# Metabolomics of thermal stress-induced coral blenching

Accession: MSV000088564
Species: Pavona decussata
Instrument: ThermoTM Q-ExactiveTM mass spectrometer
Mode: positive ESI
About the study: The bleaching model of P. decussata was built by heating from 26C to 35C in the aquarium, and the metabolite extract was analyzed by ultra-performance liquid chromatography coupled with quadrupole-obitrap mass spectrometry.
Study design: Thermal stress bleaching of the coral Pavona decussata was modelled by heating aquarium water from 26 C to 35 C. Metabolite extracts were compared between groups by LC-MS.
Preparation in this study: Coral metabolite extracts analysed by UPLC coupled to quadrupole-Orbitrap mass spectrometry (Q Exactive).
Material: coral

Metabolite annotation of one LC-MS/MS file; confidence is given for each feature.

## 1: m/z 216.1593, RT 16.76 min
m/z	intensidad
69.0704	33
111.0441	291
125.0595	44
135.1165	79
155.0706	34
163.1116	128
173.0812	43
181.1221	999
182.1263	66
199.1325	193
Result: Ion C11H22NO3+, likely [M+NH4]+ of C11H18O3; structure open. (p = 0.99).
Peaks:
  111.0441 C6H7O2+ (loss of C5H15NO)
  135.1165 C10H15+ (loss of CH7NO3)
  163.1116 C11H15O+ (loss of 2 H2O + NH3)
  181.1221 C11H17O2+ (loss of H2O + NH3)
  199.1325 C11H19O3+ (loss of NH3)

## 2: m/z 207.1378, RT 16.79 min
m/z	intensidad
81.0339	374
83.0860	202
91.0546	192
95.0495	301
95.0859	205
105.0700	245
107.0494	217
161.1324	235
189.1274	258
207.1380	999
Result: Composition C13H19O2+; not identified further. (p = 1.00).
Peaks:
  81.0339 C5H5O+ (loss of C8H14O)
  83.0860 C6H11+ (loss of C7H8O2)
  91.0546 C7H7+ (loss of C6H12O2)
  95.0495 C6H7O+ (loss of C7H12O)
  95.0859 C7H11+ (loss of C6H8O2)
  105.0700 C8H9+ (loss of C5H10O2)
  107.0494 C7H7O+ (loss of C6H12O)
  161.1324 C12H17+ (loss of CH2O2)
  189.1274 C13H17O+ (loss of H2O)
  207.1380 C13H19O2+ (precursor)

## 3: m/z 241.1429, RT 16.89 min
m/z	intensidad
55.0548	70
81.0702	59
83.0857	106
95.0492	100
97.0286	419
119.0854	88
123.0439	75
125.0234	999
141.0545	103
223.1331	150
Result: Ion C13H21O4+, likely [M+H]+ of C13H20O4; structure open. (p = 0.86).
Peaks:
  55.0548 C4H7+ (loss of C9H14O4)
  81.0702 C6H9+ (loss of C7H12O4)
  83.0857 C6H11+ (loss of C7H10O4)
  95.0492 C6H7O+ (loss of C7H14O3)
  97.0286 C5H5O2+ (loss of C8H16O2)
  119.0854 C9H11+ (loss of C4H10O4)
  123.0439 C7H7O2+ (loss of C6H14O2)
  125.0234 C6H5O3+ (loss of C7H16O)
  141.0545 C7H9O3+ (loss of C6H12O)
  223.1331 C13H19O3+ (loss of H2O)

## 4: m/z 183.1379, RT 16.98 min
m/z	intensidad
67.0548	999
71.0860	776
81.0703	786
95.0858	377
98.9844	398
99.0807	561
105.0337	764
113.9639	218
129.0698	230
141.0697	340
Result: Composition C11H19O2+; not identified further. (p = 0.95).
Peaks:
  67.0548 C5H7+ (loss of C6H12O2)
  71.0860 C5H11+ (loss of C6H8O2)
  81.0703 C6H9+ (loss of C5H10O2)
  95.0858 C7H11+ (loss of C4H8O2)
  99.0807 C6H11O+ (loss of C5H8O)

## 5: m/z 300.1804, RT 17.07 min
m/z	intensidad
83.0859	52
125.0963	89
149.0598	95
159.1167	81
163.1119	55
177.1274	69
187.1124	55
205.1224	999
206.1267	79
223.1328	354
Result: Composition C15H26NO5+; not identified further. (p = 1.00).
Peaks:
  83.0859 C6H11+
  125.0963 C8H13O+ (loss of C7H13NO4)
  149.0598 C9H9O2+ (loss of C6H17NO3)
  159.1167 C12H15+ (loss of C3H11NO5)
  163.1119 C11H15O+ (loss of C4H11NO4)
  177.1274 C12H17O+ (loss of C3H9NO4)
  187.1124 C13H15O+ (loss of C2H11NO4)
  205.1224 C13H17O2+ (loss of C2H9NO3)
  223.1328 C13H19O3+ (loss of C2H7NO2)

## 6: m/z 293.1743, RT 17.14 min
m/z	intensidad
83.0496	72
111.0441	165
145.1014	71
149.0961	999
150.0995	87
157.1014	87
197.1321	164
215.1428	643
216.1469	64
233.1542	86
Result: Composition C17H25O4+; not identified further. (p = 0.99).
Peaks:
  83.0496 C5H7O+
  111.0441 C6H7O2+ (loss of C11H18O2)
  145.1014 C11H13+ (loss of C6H12O4)
  149.0961 C10H13O+ (loss of C7H12O3)
  157.1014 C12H13+ (loss of C5H12O4)
  197.1321 C15H17+ (loss of C2H8O4)
  215.1428 C15H19O+ (loss of C2H6O3)
  233.1542 C15H21O2+ (loss of C2H4O2)

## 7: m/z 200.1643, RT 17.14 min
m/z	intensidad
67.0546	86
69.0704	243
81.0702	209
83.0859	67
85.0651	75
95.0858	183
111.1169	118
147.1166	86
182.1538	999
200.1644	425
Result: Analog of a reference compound (CCCC(C)CC(CN)CC(=O)O); mass difference +12.0000, +C. Likely C11H21NO2, observed as [M+H]+. The scaffold is a hypothesis.
Peaks:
  67.0546 C5H7+ (loss of C6H15NO2)
  69.0704 C5H9+ (loss of C6H13NO2)
  81.0702 C6H9+ (loss of C5H13NO2)
  83.0859 C6H11+ (loss of C5H11NO2)
  85.0651 C5H9O+ (loss of C6H13NO)
  95.0858 C7H11+ (loss of C4H11NO2)
  111.1169 C8H15+ (loss of C3H7NO2)
  147.1166 C11H15+ (loss of 2 H2O + NH3)
  182.1538 C11H20NO+ (loss of H2O)
  200.1644 C11H22NO2+ (precursor)

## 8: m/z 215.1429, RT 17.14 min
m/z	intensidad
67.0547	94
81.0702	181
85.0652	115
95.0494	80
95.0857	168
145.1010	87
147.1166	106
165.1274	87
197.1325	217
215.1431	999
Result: Composition C15H19O+; not identified further. (p = 1.00).
Peaks:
  67.0547 C5H7+ (loss of C10H12O)
  81.0702 C6H9+ (loss of C9H10O)
  85.0652 C5H9O+ (loss of C10H10)
  95.0494 C6H7O+ (loss of C9H12)
  95.0857 C7H11+ (loss of C8H8O)
  145.1010 C11H13+ (loss of C4H6O)
  147.1166 C11H15+ (loss of C4H4O)
  165.1274 C11H17O+ (loss of C4H2)
  197.1325 C15H17+ (loss of H2O)
  215.1431 C15H19O+ (precursor)

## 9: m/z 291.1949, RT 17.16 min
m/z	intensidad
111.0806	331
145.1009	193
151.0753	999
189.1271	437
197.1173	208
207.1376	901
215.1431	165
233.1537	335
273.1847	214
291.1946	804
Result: Composition C18H27O3+; not identified further. (p = 0.99).
Peaks:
  111.0806 C7H11O+ (loss of C11H16O2)
  145.1009 C11H13+ (loss of C7H14O3)
  151.0753 C9H11O2+ (loss of C9H16O)
  189.1271 C13H17O+ (loss of C5H10O2)
  197.1173 C11H17O3+ (loss of C7H10)
  207.1376 C13H19O2+ (loss of C5H8O)
  215.1431 C15H19O+ (loss of C3H8O2)
  233.1537 C15H21O2+ (loss of C3H6O)
  273.1847 C18H25O2+ (loss of H2O)
  291.1946 C18H27O3+ (precursor)

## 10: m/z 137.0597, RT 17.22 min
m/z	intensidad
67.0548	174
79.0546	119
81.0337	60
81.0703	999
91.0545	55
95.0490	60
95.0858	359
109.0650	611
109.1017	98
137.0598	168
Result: Composition C8H9O2+; not identified further. (p = 1.00).
Peaks:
  67.0548 C5H7+ (loss of C3H2O2)
  79.0546 C6H7+ (loss of C2H2O2)
  81.0337 C5H5O+ (loss of C3H4O)
  81.0703 C6H9+ (loss of C2O2)
  91.0545 C7H7+ (loss of CH2O2)
  95.0490 C6H7O+ (loss of C2H2O)
  109.0650 C7H9O+ (loss of CO)
  137.0598 C8H9O2+ (precursor)

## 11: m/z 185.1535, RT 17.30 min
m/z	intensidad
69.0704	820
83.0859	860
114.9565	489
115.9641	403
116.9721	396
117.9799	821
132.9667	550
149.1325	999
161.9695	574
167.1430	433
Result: Ion C11H21O2+, likely [M+H]+ of C11H20O2; structure open. (p = 0.93).
Peaks:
  69.0704 C5H9+ (loss of C6H12O2)
  83.0859 C6H11+ (loss of C5H10O2)
  149.1325 C11H17+ (loss of 2 H2O)
  167.1430 C11H19O+ (loss of H2O)

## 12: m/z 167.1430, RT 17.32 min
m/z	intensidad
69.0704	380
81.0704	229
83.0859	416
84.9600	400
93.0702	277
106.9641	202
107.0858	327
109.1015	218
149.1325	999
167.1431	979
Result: Composition C11H19O+; not identified further. (p = 1.00).
Peaks:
  69.0704 C5H9+ (loss of C6H10O)
  81.0704 C6H9+ (loss of C5H10O)
  83.0859 C6H11+ (loss of C5H8O)
  93.0702 C7H9+ (loss of C4H10O)
  107.0858 C8H11+ (loss of C3H8O)
  109.1015 C8H13+ (loss of C3H6O)
  149.1325 C11H17+ (loss of H2O)
  167.1431 C11H19O+ (precursor)

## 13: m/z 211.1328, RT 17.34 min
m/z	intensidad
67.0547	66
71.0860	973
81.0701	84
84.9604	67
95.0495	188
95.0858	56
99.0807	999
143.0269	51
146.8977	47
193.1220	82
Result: Composition C12H19O3+; not identified further. (p = 1.00).
Peaks:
  67.0547 C5H7+ (loss of C7H12O3)
  71.0860 C5H11+ (loss of C7H8O3)
  81.0701 C6H9+ (loss of C6H10O3)
  95.0495 C6H7O+ (loss of C6H12O2)
  95.0858 C7H11+ (loss of C5H8O3)
  99.0807 C6H11O+ (loss of C6H8O2)
  193.1220 C12H17O2+ (loss of H2O)

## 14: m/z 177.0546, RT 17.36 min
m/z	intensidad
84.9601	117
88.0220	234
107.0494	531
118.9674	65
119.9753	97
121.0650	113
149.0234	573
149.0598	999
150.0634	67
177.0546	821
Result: Composition C10H9O3+; not identified further. (p = 0.99).
Peaks:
  107.0494 C7H7O+ (loss of C3H2O2)
  121.0650 C8H9O+ (loss of C2O2)
  149.0234 C8H5O3+ (loss of C2H4)
  149.0598 C9H9O2+ (loss of CO)
  177.0546 C10H9O3+ (precursor)

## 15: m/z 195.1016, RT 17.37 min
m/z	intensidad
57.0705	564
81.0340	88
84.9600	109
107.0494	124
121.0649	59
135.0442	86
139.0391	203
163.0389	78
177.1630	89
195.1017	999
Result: Ion C11H15O3+, likely [M+H]+ of C11H14O3; structure open. (p = 0.96).
Peaks:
  57.0705 C4H9+ (loss of C7H6O3)
  81.0340 C5H5O+ (loss of C6H10O2)
  107.0494 C7H7O+ (loss of C4H8O2)
  121.0649 C8H9O+ (loss of C3H6O2)
  135.0442 C8H7O2+ (loss of C3H8O)
  139.0391 C7H7O3+ (loss of C4H8)
  195.1017 C11H15O3+ (precursor)

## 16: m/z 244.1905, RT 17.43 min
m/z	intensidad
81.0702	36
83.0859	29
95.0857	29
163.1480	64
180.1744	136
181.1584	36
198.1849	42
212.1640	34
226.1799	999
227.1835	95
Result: Ion C13H26NO3+, likely [M+H]+ of C13H25NO3; structure open. (p = 0.97).
Peaks:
  163.1480 C12H19+ (loss of CH7NO3)
  180.1744 C12H22N+ (loss of CH2O2 + H2O)
  198.1849 C12H24NO+ (loss of CH2O2)
  226.1799 C13H24NO2+ (loss of H2O)
Chance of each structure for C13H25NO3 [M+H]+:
  13-amino-13-oxotridecanoic acid, NC(=O)CCCCCCCCCCCC(=O)O (in silico): 0.21
  none of these: 0.79

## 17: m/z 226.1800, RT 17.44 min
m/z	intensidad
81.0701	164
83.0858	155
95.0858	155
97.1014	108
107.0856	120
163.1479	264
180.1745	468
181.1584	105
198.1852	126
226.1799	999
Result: Composition C13H24NO2+; not identified further. (p = 1.00).
Peaks:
  81.0701 C6H9+ (loss of C7H15NO2)
  83.0858 C6H11+ (loss of C7H13NO2)
  95.0858 C7H11+ (loss of C6H13NO2)
  97.1014 C7H13+ (loss of C6H11NO2)
  107.0856 C8H11+ (loss of C5H13NO2)
  163.1479 C12H19+ (loss of CH5NO2)
  180.1745 C12H22N+ (loss of CH2O2)
  181.1584 C12H21O+ (loss of CH3NO)
  198.1852 C12H24NO+ (loss of CO)
  226.1799 C13H24NO2+ (precursor)

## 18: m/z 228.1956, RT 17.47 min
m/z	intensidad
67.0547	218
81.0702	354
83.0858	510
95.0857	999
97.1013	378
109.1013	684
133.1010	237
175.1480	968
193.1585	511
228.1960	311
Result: Composition C13H26NO2+; not identified further. (p = 1.00).
Peaks:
  67.0547 C5H7+ (loss of C8H19NO2)
  81.0702 C6H9+ (loss of C7H17NO2)
  83.0858 C6H11+ (loss of C7H15NO2)
  95.0857 C7H11+ (loss of C6H15NO2)
  97.1013 C7H13+ (loss of C6H13NO2)
  109.1013 C8H13+ (loss of C5H13NO2)
  133.1010 C10H13+ (loss of C3H13NO2)
  175.1480 C13H19+ (loss of 2 H2O + NH3)
  193.1585 C13H21O+ (loss of H2O + NH3)
  228.1960 C13H26NO2+ (precursor)

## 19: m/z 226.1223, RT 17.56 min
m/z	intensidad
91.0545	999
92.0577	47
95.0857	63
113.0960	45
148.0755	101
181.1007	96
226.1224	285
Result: Ion C15H16NO+, likely [M+H]+ of C15H15NO; structure open. (p = 0.98).
Peaks:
  91.0545 C7H7+ (loss of C8H9NO)
  95.0857 C7H11+ (loss of C8H5NO)
  148.0755 C9H10NO+ (loss of C6H6)
  181.1007 C14H13+ (loss of CH3NO)
  226.1224 C15H16NO+ (precursor)
Chance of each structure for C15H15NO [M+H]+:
  N,N-dibenzylformamide, O=CN(Cc1ccccc1)Cc1ccccc1: 0.35
  N-Benzyl-2-phenylacetamide, O=C(Cc1ccccc1)NCc1ccccc1: 0.12
  none of these: 0.53

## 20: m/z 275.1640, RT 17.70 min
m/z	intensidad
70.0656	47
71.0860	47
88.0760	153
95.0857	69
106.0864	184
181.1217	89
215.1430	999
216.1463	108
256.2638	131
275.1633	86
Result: Ion C17H23O3+, likely [M+H]+ of C17H22O3; structure open. (p = 0.90).
Peaks:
  71.0860 C5H11+
  95.0857 C7H11+ (loss of C10H12O3)
  181.1217 C11H17O2+ (loss of C6H6O)
  215.1430 C15H19O+ (loss of C2H4O2)
  275.1633 C17H23O3+ (precursor)

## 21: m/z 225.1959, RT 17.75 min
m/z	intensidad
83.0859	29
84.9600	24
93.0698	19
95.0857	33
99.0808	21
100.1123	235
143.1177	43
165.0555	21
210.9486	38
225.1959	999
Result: Dicyclohexylurea, O=C(NC1CCCCC1)NC1CCCCC1; C13H24N2O, [M+H]+. No standard was run. (p = 0.92).
Peaks:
  83.0859 C6H11+ from *C1CCCCC1
  93.0698 C7H9+ (loss of C6H16N2O)
  95.0857 C7H11+ (loss of C6H14N2O)
  99.0808 C6H11O+ (loss of C7H14N2)
  100.1123 C6H14N+ from *NC1CCCCC1
  143.1177 C7H15N2O+ from *NC(=O)NC1CCCCC1
  225.1959 C13H25N2O+ (precursor)
Chance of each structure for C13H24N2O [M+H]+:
  Dicyclohexylurea, O=C(NC1CCCCC1)NC1CCCCC1: 0.92
  none of these: 0.08

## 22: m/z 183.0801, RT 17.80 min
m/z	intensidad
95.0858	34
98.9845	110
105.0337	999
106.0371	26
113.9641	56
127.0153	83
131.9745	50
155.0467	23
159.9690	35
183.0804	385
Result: Benzophenone, O=C(c1ccccc1)c1ccccc1; C13H10O, [M+H]+. No standard was run. Likely class: Benzene and substituted derivatives. (p = 0.92).
Peaks:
  105.0337 C7H5O+ benzoyl
  183.0804 C13H11O+ (precursor)
Chance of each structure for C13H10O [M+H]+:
  Benzophenone, O=C(c1ccccc1)c1ccccc1: 0.92
  none of these: 0.08

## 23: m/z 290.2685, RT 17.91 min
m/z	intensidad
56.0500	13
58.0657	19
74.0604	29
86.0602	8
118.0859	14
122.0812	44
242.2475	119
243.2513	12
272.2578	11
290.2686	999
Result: Ion C16H36NO3+, likely [M+H]+ of C16H35NO3; structure open. (p = 0.90).
Peaks:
  56.0500 C3H6N+
  58.0657 C3H8N+
  74.0604 C3H8NO+
  86.0602 C4H8NO+
  118.0859 C5H12NO2+ (loss of C11H24O)
  122.0812 C4H12NO3+ (loss of C12H24)
  242.2475 C15H32NO+ (loss of CH4O2)
  272.2578 C16H34NO2+ (loss of H2O)
  290.2686 C16H36NO3+ (precursor)
Chance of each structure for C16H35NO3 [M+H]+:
  N,N-bis(2-hydroxyethyl)dodecan-1-amine oxide, CCCCCCCCCCCC[N+]([O-])(CCO)CCO: 0.49
  none of these: 0.51

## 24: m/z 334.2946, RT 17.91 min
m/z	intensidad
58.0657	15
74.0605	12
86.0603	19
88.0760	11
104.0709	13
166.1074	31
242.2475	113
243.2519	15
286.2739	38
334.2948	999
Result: Composition C18H40NO4+; not identified further. (p = 0.99).
Peaks:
  58.0657 C3H8N+
  74.0605 C3H8NO+
  86.0603 C4H8NO+
  88.0760 C4H10NO+
  104.0709 C4H10NO2+
  166.1074 C6H16NO4+ (loss of C12H24)
  242.2475 C15H32NO+ (loss of C3H8O3)
  286.2739 C17H36NO2+ (loss of CH4O2)
  334.2948 C18H40NO4+ (precursor)

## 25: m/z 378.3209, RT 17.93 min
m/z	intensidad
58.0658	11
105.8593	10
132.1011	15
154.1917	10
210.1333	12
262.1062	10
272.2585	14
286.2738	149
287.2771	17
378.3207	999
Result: Composition C20H44NO5+; not identified further. (p = 0.97).
Peaks:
  58.0658 C3H8N+
  210.1333 C8H20NO5+ (loss of C12H24)
  272.2585 C16H34NO2+ (loss of C4H10O3)
  286.2738 C17H36NO2+ (loss of C3H8O3)
  378.3207 C20H44NO5+ (precursor)
Chance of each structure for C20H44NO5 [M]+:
  CCCCCCCCCCCC[N+](CCO)(CC(O)CO)CC(O)CO (in silico): 0.20
  none of these: 0.80

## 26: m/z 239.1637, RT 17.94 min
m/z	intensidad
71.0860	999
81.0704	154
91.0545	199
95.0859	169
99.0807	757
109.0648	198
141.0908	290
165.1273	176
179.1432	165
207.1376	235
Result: Composition C14H23O3+; not identified further. (p = 0.98).
Peaks:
  71.0860 C5H11+ (loss of C9H12O3)
  81.0704 C6H9+ (loss of C8H14O3)
  91.0545 C7H7+ (loss of C7H16O3)
  95.0859 C7H11+ (loss of C7H12O3)
  99.0807 C6H11O+ (loss of C8H12O2)
  109.0648 C7H9O+ (loss of C7H14O2)
  141.0908 C8H13O2+ (loss of C6H10O)
  165.1273 C11H17O+ (loss of C3H6O2)
  179.1432 C12H19O+ (loss of C2H4O2)
  207.1376 C13H19O2+ (loss of CH4O)

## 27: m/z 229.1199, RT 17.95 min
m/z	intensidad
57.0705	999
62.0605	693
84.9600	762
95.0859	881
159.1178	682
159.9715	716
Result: Composition C13H18NaO2+; not identified further. Another ion of the same compound would help confirm this. (p = 0.97).
Peaks:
  57.0705 C4H9+ (loss of C9H9NaO2)
  95.0859 C7H11+ (loss of C6H7NaO2)
  159.1178 C12H15+ (loss of CH3NaO2)

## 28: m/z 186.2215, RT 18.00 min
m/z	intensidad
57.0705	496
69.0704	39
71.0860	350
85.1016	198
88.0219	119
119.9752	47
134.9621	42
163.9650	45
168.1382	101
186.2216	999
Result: Composition C12H28N+; not identified further. (p = 1.00).
Peaks:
  57.0705 C4H9+ (loss of C8H19N)
  69.0704 C5H9+ (loss of C7H19N)
  71.0860 C5H11+ (loss of C7H17N)
  85.1016 C6H13+ (loss of C6H15N)
  186.2216 C12H28N+ (precursor)

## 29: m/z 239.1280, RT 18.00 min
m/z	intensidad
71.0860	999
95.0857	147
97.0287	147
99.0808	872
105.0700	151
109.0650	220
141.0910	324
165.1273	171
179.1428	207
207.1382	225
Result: Composition C13H19O4+; not identified further. (p = 0.99).
Peaks:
  71.0860 C5H11+ (loss of C8H8O4)
  95.0857 C7H11+ (loss of C6H8O4)
  97.0287 C5H5O2+ (loss of C8H14O2)
  99.0808 C6H11O+ (loss of C7H8O3)
  105.0700 C8H9+ (loss of C5H10O4)
  109.0650 C7H9O+ (loss of C6H10O3)
  141.0910 C8H13O2+ (loss of C5H6O2)
  165.1273 C11H17O+ (loss of C2H2O3)

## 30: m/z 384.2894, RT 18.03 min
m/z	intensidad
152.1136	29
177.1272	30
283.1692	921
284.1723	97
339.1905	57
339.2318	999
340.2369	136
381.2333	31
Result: Composition C25H38NO2+; not identified further. Likely class: Benzene and substituted derivatives. (p = 0.97).
Peaks:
  283.1692 C19H23O2+ (loss of C6H15N)
  339.2318 C23H31O2+ (loss of C2H7N)

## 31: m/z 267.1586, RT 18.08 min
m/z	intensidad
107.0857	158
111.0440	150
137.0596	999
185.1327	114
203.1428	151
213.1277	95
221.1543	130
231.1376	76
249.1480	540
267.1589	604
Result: Composition C15H23O4+; not identified further. (p = 1.00).
Peaks:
  107.0857 C8H11+ (loss of C7H12O4)
  111.0440 C6H7O2+ (loss of C9H16O2)
  137.0596 C8H9O2+ (loss of C7H14O2)
  185.1327 C14H17+ (loss of CH6O4)
  203.1428 C14H19O+ (loss of CH2O2 + H2O)
  213.1277 C15H17O+ (loss of 3 H2O)
  221.1543 C14H21O2+ (loss of CH2O2)
  231.1376 C15H19O2+ (loss of 2 H2O)
  249.1480 C15H21O3+ (loss of H2O)
  267.1589 C15H23O4+ (precursor)

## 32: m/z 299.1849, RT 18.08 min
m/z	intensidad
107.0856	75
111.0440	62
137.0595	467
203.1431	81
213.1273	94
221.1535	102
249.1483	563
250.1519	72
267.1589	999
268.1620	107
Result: Ion C16H27O5+, likely [M+H]+ of C16H26O5; structure open. (p = 0.94).
Peaks:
  107.0856 C8H11+ (loss of C8H16O5)
  111.0440 C6H7O2+ (loss of C10H20O3)
  137.0595 C8H9O2+ (loss of C8H18O3)
  203.1431 C14H19O+ (loss of C2H8O4)
  213.1273 C15H17O+ (loss of CH10O4)
  221.1535 C14H21O2+ (loss of C2H6O3)
  249.1483 C15H21O3+ (loss of CH6O2)
  267.1589 C15H23O4+ (loss of CH4O)
Chance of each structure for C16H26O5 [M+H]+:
  9-(2-methoxy-3,4-dimethyl-5-oxofuran-2-yl)nonanoic acid, COC1(CCCCCCCCC(=O)O)OC(=O)C(C)=C1C (in silico): 0.13
  none of these: 0.87

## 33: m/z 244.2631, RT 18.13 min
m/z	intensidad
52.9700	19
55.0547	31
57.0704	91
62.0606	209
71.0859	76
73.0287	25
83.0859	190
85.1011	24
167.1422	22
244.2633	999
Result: Ion C15H34NO+, likely [M+H]+ of C15H33NO; structure open. (p = 0.93).
Peaks:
  55.0547 C4H7+ (loss of C11H27NO)
  57.0704 C4H9+ (loss of C11H25NO)
  62.0606 C2H8NO+ (loss of C13H26)
  71.0859 C5H11+ (loss of C10H23NO)
  83.0859 C6H11+ (loss of C9H23NO)
  85.1011 C6H13+ (loss of C9H21NO)
  244.2633 C15H34NO+ (precursor)
Chance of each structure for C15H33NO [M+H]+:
  2-(tridecan-2-ylamino)ethanol, CCCCCCCCCCCC(C)NCCO: 0.15
  none of these: 0.85

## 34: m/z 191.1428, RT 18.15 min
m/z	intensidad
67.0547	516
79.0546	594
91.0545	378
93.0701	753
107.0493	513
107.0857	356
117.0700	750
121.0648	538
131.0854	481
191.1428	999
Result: Composition C13H19O+; not identified further. (p = 1.00).
Peaks:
  67.0547 C5H7+ (loss of C8H12O)
  79.0546 C6H7+ (loss of C7H12O)
  91.0545 C7H7+ (loss of C6H12O)
  93.0701 C7H9+ (loss of C6H10O)
  107.0493 C7H7O+ (loss of C6H12)
  107.0857 C8H11+ (loss of C5H8O)
  117.0700 C9H9+ (loss of C4H10O)
  121.0648 C8H9O+ (loss of C5H10)
  131.0854 C10H11+ (loss of C3H8O)
  191.1428 C13H19O+ (precursor)

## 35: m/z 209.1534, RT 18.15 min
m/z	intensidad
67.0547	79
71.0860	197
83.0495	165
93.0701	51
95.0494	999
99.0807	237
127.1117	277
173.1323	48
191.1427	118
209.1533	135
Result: Composition C13H21O2+; not identified further. (p = 0.99).
Peaks:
  67.0547 C5H7+ (loss of C8H14O2)
  71.0860 C5H11+ (loss of C8H10O2)
  83.0495 C5H7O+ (loss of C8H14O)
  93.0701 C7H9+ (loss of C6H12O2)
  95.0494 C6H7O+ (loss of C7H14O)
  99.0807 C6H11O+ (loss of C7H10O)
  127.1117 C8H15O+ (loss of C5H6O)
  173.1323 C13H17+ (loss of 2 H2O)
  191.1427 C13H19O+ (loss of H2O)
  209.1533 C13H21O2+ (precursor)

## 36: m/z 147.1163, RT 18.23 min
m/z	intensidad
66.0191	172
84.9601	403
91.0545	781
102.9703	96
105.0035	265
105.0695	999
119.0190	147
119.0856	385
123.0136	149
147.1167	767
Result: Composition C11H15+; not identified further. Possibly formed in the source. (p = 0.98).
Peaks:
  91.0545 C7H7+ (loss of C4H8)
  105.0695 C8H9+ (loss of C3H6)
  119.0856 C9H11+ (loss of C2H4)
  147.1167 C11H15+ (precursor)

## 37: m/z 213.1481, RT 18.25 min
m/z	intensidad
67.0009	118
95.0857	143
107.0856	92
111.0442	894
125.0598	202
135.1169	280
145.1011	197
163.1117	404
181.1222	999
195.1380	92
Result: Composition C12H21O3+; not identified further. (p = 1.00).
Peaks:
  95.0857 C7H11+ (loss of C5H10O3)
  107.0856 C8H11+ (loss of C4H10O3)
  111.0442 C6H7O2+ (loss of C6H14O)
  125.0598 C7H9O2+ (loss of C5H12O)
  135.1169 C10H15+ (loss of C2H6O3)
  145.1011 C11H13+ (loss of CH8O3)
  163.1117 C11H15O+ (loss of CH6O2)
  181.1222 C11H17O2+ (loss of CH4O)
  195.1380 C12H19O2+ (loss of H2O)

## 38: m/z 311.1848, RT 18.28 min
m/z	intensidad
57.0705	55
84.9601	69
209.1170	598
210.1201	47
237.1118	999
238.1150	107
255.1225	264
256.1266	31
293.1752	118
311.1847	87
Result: Ion formula probably C17H27O5+. (p = 0.83).
Peaks:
  57.0705 C4H9+
  209.1170 C12H17O3+ (loss of C5H10O2)
  237.1118 C13H17O4+ (loss of C4H10O)
  255.1225 C13H19O5+ (loss of C4H8)
  293.1752 C17H25O4+ (loss of H2O)
  311.1847 C17H27O5+ (precursor)
